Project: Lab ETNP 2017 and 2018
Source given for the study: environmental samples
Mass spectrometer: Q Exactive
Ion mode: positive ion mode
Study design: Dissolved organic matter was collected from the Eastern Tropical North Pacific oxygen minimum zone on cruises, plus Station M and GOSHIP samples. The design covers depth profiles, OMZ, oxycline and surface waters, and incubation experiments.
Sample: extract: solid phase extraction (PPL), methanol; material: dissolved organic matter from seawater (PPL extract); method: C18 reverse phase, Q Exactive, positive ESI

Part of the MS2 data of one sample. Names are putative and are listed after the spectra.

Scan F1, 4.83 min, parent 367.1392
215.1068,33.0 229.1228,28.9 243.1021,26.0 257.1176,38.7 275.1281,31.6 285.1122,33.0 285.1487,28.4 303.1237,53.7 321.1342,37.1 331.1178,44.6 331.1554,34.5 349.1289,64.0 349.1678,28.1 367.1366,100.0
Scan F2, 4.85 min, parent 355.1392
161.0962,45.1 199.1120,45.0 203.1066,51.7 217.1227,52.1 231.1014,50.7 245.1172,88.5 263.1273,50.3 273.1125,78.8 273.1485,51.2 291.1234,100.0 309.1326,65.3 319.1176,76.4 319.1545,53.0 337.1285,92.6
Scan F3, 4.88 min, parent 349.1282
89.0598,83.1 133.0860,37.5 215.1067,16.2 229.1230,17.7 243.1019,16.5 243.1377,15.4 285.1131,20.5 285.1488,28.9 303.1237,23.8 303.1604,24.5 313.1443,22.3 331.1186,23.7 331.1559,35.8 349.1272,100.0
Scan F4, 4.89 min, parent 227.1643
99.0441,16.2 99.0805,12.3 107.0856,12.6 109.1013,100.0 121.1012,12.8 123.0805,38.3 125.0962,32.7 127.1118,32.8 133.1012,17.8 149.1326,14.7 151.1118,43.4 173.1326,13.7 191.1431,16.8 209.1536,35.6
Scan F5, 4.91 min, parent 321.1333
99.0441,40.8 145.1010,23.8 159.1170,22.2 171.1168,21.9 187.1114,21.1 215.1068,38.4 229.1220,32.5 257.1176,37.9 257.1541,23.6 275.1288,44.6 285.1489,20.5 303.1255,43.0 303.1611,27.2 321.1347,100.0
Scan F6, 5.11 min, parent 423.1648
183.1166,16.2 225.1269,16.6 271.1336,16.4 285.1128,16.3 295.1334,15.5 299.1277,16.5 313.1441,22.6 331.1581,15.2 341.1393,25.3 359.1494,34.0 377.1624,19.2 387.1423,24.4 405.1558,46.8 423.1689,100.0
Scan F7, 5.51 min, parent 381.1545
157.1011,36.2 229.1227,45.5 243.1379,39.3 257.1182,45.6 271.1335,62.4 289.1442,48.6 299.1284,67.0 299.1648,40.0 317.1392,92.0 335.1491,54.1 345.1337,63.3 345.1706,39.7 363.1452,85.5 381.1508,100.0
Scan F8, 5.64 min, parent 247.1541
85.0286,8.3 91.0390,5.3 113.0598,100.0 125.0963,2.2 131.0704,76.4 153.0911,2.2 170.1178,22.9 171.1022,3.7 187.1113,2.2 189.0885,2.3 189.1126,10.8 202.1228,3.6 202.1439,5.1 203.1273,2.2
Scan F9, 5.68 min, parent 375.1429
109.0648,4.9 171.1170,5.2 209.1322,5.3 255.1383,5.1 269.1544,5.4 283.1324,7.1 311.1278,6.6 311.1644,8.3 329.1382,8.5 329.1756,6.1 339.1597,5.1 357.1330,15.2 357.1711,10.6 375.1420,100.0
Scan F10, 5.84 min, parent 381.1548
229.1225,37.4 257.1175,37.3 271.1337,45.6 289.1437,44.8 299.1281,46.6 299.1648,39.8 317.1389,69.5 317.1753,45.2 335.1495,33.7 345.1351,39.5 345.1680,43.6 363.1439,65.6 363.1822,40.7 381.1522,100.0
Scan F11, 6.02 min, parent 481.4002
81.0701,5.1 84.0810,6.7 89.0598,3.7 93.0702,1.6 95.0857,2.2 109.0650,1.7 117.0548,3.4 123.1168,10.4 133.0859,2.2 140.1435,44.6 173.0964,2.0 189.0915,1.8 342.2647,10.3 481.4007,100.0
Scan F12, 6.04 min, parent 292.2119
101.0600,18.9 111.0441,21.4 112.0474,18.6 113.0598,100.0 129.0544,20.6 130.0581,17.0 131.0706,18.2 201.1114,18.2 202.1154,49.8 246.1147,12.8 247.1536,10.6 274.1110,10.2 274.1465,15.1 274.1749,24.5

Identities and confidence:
F1 (367.1392): No confident match or formula.
F2 (355.1392): Unknown.
F3 (349.1282): Composition C18H21O7+; not identified further. Co-elutes with F1, which gives this ion as a fragment: possibly formed in the source.
Assigned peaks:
  m/z 89.0598 C4H9O2+
  m/z 133.0860 C6H13O3+
  m/z 215.1067 C14H15O2+
  m/z 229.1230 C15H17O2+
  m/z 243.1019 C15H15O3+
  m/z 243.1377 C16H19O2+
  m/z 285.1131 C17H17O4+ (CH2O2 + H2O lost)
  m/z 303.1237 C17H19O5+ (CH2O2 lost)
  m/z 331.1186 C18H19O6+ (H2O lost)
  m/z 349.1272 C18H21O7+ precursor
F4 (227.1643): Level 3: related to the [M+H]+ ion of 7-methylidene-10-oxo-4-propan-2-ylundec-5-enoic acid, C=C(C=CC(CCC(=O)O)C(C)C)CCC(C)=O, with -C2H2 (-26.0157 Da). Formula C13H22O3, [M+H]+. Treat the relationship as a lead only.
Assigned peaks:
  m/z 99.0441 C5H7O2+
  m/z 107.0856 C8H11+
  m/z 109.1013 C8H13+
  m/z 121.1012 C9H13+
  m/z 123.0805 C8H11O+
  m/z 127.1118 C8H15O+
  m/z 133.1012 C10H13+ (C3H10O3 lost)
  m/z 149.1326 C11H17+ (C2H6O3 lost)
  m/z 151.1118 C10H15O+ (C3H8O2 lost)
  m/z 173.1326 C13H17+ (3 H2O lost)
  m/z 191.1431 C13H19O+ (2 H2O lost)
  m/z 209.1536 C13H21O2+ (H2O lost)
F5 (321.1333): Composition C17H21O6+; not identified further. Possibly formed in the source.
Assigned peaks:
  m/z 99.0441 C5H7O2+
  m/z 145.1010 C11H13+
  m/z 159.1170 C12H15+
  m/z 171.1168 C13H15+
  m/z 187.1114 C13H15O+
  m/z 215.1068 C14H15O2+
  m/z 229.1220 C15H17O2+ (C2H4O4 lost)
  m/z 257.1176 C16H17O3+ (CH2O2 + H2O lost)
  m/z 275.1288 C16H19O4+ (CH2O2 lost)
  m/z 321.1347 C17H21O6+ precursor
F6 (423.1648): Not annotated.
F7 (381.1545): Unknown.
F8 (247.1541): Composition C12H23O5+; not identified further.
Assigned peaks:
  m/z 85.0286 C4H5O2+
  m/z 91.0390 C3H7O3+
  m/z 113.0598 C6H9O2+
  m/z 131.0704 C6H11O3+
  m/z 189.1126 C9H17O4+ (C3H6O lost)
F9 (375.1429): Composition C20H23O7+; not identified further. Possibly formed in the source.
Assigned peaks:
  m/z 109.0648 C7H9O+
  m/z 171.1170 C13H15+
  m/z 209.1322 C16H17+
  m/z 255.1383 C17H19O2+
  m/z 269.1544 C18H21O2+
  m/z 283.1324 C18H19O3+ (C2H4O4 lost)
  m/z 311.1278 C19H19O4+ (CH2O2 + H2O lost)
  m/z 329.1382 C19H21O5+ (CH2O2 lost)
  m/z 357.1330 C20H21O6+ (H2O lost)
  m/z 375.1420 C20H23O7+ precursor
F10 (381.1548): Unassigned.
F11 (481.4002): Composition C28H53N2O4+; not identified further. Likely class: Fatty Acyls.
Assigned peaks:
  m/z 81.0701 C6H9+
  m/z 84.0810 C5H10N+
  m/z 95.0857 C7H11+
  m/z 117.0548 C5H9O3+
  m/z 123.1168 C9H15+
  m/z 140.1435 C9H18N+
  m/z 173.0964 C12H13O+
  m/z 342.2647 C19H36NO4+
  m/z 481.4007 C28H53N2O4+ precursor
F12 (292.2119): C14H30NO5+; most likely C14H26O5 as [M+NH4]+. No structure assigned.
Assigned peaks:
  m/z 101.0600 C5H9O2+
  m/z 111.0441 C6H7O2+
  m/z 113.0598 C6H9O2+
  m/z 129.0544 C6H9O3+
  m/z 131.0706 C6H11O3+
  m/z 247.1536 C12H23O5+ (C2H7N lost)
